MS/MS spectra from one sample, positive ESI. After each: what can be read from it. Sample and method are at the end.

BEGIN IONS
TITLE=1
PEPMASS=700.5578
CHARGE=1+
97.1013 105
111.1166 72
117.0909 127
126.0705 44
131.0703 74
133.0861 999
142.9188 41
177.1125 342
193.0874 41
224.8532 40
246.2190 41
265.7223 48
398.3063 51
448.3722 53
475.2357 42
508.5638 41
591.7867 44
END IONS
Likely formula C36H74O11 ([M+NH4]+, ion C36H78NO11+). Retention 10.2 min.
Ranked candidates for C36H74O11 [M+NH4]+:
0.50 CCCCCCCCCCCCCCCCOCCOCCOCCOCCOCCOCCOCCOCCOCCOCCO
0.50 other
Assigned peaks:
m/z 97.1013 C7H13+
m/z 111.1166 C8H15+
m/z 117.0909 C6H13O2+
m/z 131.0703 C6H11O3+
m/z 133.0861 C6H13O3+
m/z 177.1125 C8H17O4+

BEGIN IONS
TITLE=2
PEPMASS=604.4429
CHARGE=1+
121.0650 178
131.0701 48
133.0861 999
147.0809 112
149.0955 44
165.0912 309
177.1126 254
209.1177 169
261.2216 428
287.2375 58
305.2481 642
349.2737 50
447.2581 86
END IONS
Likely formula C32H58O9 ([M+NH4]+, ion C32H62NO9+). Retention 7.1 min.
Ranked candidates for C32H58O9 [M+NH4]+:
0.07 CCCCCCCCCCc1ccc(OCCOCCOCCOCCOCCOCCOCCOCCO)cc1 (in silico)
0.04 CCCCCCCC(C)(C)c1ccc(OCCOCCOCCOCCOCCOCCOCCOCCO)cc1 (in silico)
0.89 other
Assigned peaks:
m/z 121.0650 C8H9O+
m/z 131.0701 C6H11O3+
m/z 147.0809 C10H11O+
m/z 149.0955 C10H13O+
m/z 165.0912 C10H13O2+
m/z 209.1177 C12H17O3+
m/z 261.2216 C18H29O+
m/z 287.2375 C20H31O+
m/z 305.2481 C20H33O2+
m/z 447.2581 C22H39O9+

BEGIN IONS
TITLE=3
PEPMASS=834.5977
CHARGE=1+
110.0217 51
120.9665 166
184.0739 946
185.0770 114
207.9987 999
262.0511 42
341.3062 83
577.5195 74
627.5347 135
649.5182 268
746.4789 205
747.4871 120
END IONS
[M+H]+ of PC 40:6, C48H84NO8P (rule-based lipid annotation). Retention 17.7 min.
Assigned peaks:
m/z 184.0739 C5H15NO4P+
m/z 341.3062 C21H41O3+
m/z 577.5195 C37H69O4+
m/z 627.5347 C41H71O4+

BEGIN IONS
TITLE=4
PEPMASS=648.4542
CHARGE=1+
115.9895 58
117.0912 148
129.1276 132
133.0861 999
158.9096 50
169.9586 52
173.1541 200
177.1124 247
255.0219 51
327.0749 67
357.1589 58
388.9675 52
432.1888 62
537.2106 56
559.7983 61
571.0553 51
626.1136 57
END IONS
Likely formula C30H62O13 ([M+NH4]+, ion C30H66NO13+). Class: Organooxygen compounds. Retention 3.3 min.
Ranked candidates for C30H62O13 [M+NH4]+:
0.48 CCCCCCOCCOCCOCCOCCOCCOCCOCCOCCOCCOCCOCCOCCO
0.03 CCC(C)CCOCCOCCOCCOCCOCCOCCOCCOCCOCCOCCOCCOCCO (in silico)
0.49 other
Assigned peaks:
m/z 117.0912 C6H13O2+
m/z 129.1276 C8H17O+
m/z 133.0861 C6H13O3+
m/z 173.1541 C10H21O2+
m/z 177.1124 C8H17O4+

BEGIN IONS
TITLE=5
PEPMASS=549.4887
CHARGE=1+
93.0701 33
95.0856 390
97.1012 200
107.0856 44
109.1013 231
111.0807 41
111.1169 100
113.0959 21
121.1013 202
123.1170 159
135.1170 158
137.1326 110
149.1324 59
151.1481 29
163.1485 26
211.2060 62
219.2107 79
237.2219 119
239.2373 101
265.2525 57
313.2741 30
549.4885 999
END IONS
The ion is C35H65O4+. Retention 15.2 min.
Assigned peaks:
m/z 93.0701 C7H9+
m/z 95.0856 C7H11+
m/z 97.1012 C7H13+
m/z 107.0856 C8H11+
m/z 109.1013 C8H13+
m/z 111.0807 C7H11O+
m/z 111.1169 C8H15+
m/z 113.0959 C7H13O+
m/z 121.1013 C9H13+
m/z 123.1170 C9H15+
m/z 135.1170 C10H15+
m/z 137.1326 C10H17+
m/z 149.1324 C11H17+
m/z 151.1481 C11H19+
m/z 163.1485 C12H19+
m/z 211.2060 C14H27O+
m/z 219.2107 C16H27+
m/z 237.2219 C16H29O+
m/z 239.2373 C16H31O+
m/z 265.2525 C18H33O+
m/z 313.2741 C19H37O3+
m/z 549.4885 C35H65O4+ (precursor)

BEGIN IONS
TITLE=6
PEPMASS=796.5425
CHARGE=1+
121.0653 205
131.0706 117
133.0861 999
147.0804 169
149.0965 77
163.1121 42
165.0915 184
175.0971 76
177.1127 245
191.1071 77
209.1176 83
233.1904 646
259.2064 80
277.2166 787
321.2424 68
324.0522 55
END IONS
Likely formula C40H74O14 ([M+NH4]+, ion C40H78NO14+). Retention 5.5 min.
Ranked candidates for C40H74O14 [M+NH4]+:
0.46 Triton X-100.13, CC(C)(C)CC(C)(C)c1ccc(OCCOCCOCCOCCOCCOCCOCCOCCOCCOCCOCCOCCOCCO)cc1
0.13 CCCCCCCCc1ccc(OCCOCCOCCOCCOCCOCCOCCOCCOCCOCCOCCOCCOCCO)cc1
0.41 other
Assigned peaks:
m/z 121.0653 C8H9O+
m/z 131.0706 C6H11O3+
m/z 133.0861 C6H13O3+
m/z 147.0804 C10H11O+
m/z 149.0965 C10H13O+
m/z 163.1121 C11H15O+
m/z 165.0915 C10H13O2+
m/z 175.0971 C8H15O4+
m/z 177.1127 C8H17O4+
m/z 191.1071 C12H15O2+
m/z 209.1176 C12H17O3+
m/z 233.1904 C16H25O+
m/z 259.2064 C18H27O+
m/z 277.2166 C18H29O2+
m/z 321.2424 C20H33O3+

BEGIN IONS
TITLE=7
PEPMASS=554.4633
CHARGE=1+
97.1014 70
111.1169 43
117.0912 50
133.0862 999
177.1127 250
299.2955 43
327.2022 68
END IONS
Likely formula C29H60O8 ([M+NH4]+, ion C29H64NO8+). Class: Organooxygen compounds. Retention 9.8 min.
Ranked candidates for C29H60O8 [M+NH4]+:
0.51 CCCCCCCCCCCCCCCOCCOCCOCCOCCOCCOCCOCCO
0.49 other
Assigned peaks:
m/z 97.1014 C7H13+
m/z 111.1169 C8H15+
m/z 117.0912 C6H13O2+
m/z 299.2955 C19H39O2+
m/z 327.2022 C14H31O8+

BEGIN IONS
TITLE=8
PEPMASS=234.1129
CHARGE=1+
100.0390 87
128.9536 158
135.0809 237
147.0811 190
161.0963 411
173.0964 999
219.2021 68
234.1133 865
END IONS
The ion is C13H16NO3+. Retention 3.3 min.
Assigned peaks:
m/z 100.0390 C4H6NO2+
m/z 135.0809 C9H11O+ (loss of C4H5NO2)
m/z 147.0811 C10H11O+ (loss of C3H5NO2)
m/z 161.0963 C11H13O+ (loss of C2H3NO2)
m/z 173.0964 C12H13O+ (loss of CH3NO2)
m/z 234.1133 C13H16NO3+ (precursor)

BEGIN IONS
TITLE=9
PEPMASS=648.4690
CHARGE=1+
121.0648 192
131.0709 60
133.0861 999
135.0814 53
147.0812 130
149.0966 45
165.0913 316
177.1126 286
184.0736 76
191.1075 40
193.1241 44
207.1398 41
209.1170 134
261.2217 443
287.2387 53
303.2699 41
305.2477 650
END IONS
Likely formula C34H62O10 ([M+NH4]+, ion C34H66NO10+). Retention 7.0 min.
Ranked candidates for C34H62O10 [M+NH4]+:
0.15 CCCCCCCCCCc1ccc(OCCOCCOCCOCCOCCOCCOCCOCCOCCO)cc1 (in silico)
0.85 other
Assigned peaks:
m/z 121.0648 C8H9O+
m/z 131.0709 C6H11O3+
m/z 135.0814 C9H11O+
m/z 147.0812 C10H11O+
m/z 149.0966 C10H13O+
m/z 165.0913 C10H13O2+
m/z 191.1075 C12H15O2+
m/z 209.1170 C12H17O3+
m/z 261.2217 C18H29O+
m/z 305.2477 C20H33O2+

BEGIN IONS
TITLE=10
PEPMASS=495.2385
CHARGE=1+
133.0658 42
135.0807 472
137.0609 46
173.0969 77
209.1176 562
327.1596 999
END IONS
Likely formula C29H34O7 ([M+H]+, ion C29H35O7+). Class: Benzene and substituted derivatives. Retention 3.2 min.
Ranked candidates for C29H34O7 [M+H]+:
0.21 CC(=O)c1ccc(OCC(O)COc2ccc(C(C)(C)c3ccc(OCC(O)CO)cc3)cc2)cc1 (in silico)
0.79 other
Assigned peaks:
m/z 133.0658 C9H9O+
m/z 135.0807 C9H11O+
m/z 137.0609 C8H9O2+
m/z 173.0969 C12H13O+
m/z 209.1176 C12H17O3+
m/z 327.1596 C20H23O4+

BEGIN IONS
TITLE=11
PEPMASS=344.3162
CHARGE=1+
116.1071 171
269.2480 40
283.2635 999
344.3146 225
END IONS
Likely formula C20H41NO3 ([M+H]+, ion C20H42NO3+). Retention 9.0 min.
Ranked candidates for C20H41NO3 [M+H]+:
0.14 N,N-bis(2-hydroxyethyl)hexadecanamide, CCCCCCCCCCCCCCCC(=O)N(CCO)CCO
0.06 2-(2-hydroxyethylamino)ethyl hexadecanoate, CCCCCCCCCCCCCCCC(=O)OCCNCCO (in silico)
0.80 other
Assigned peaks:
m/z 116.1071 C6H14NO+
m/z 269.2480 C17H33O2+ (loss of C3H9NO)
m/z 283.2635 C18H35O2+ (loss of C2H7NO)
m/z 344.3146 C20H42NO3+ (precursor)

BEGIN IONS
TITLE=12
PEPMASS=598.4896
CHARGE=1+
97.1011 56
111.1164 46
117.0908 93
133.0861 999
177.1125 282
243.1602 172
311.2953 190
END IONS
Likely formula C31H64O9 ([M+NH4]+, ion C31H68NO9+). Class: Organooxygen compounds. Retention 9.6 min.
Ranked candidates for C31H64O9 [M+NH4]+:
0.48 CCCCCCCCCCCCCCCOCCOCCOCCOCCOCCOCCOCCOCCO
0.07 CC(C)CCCC(C)CCCC(C)CCOCCOCCOCCOCCOCCOCCOCCOCCO
0.45 other
Assigned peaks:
m/z 97.1011 C7H13+
m/z 111.1164 C8H15+
m/z 117.0908 C6H13O2+
m/z 243.1602 C13H23O4+
m/z 311.2953 C20H39O2+

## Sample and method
Organism or sample type: Homo sapiens
Acquired on: LTQ Orbitrap Velos
Preparation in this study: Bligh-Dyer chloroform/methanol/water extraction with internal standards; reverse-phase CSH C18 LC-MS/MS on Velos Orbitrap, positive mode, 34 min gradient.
Treatment: viral protein orf9b plasmid
Time: 48 h
Strain: HEK293T
Material: cells
Dataset: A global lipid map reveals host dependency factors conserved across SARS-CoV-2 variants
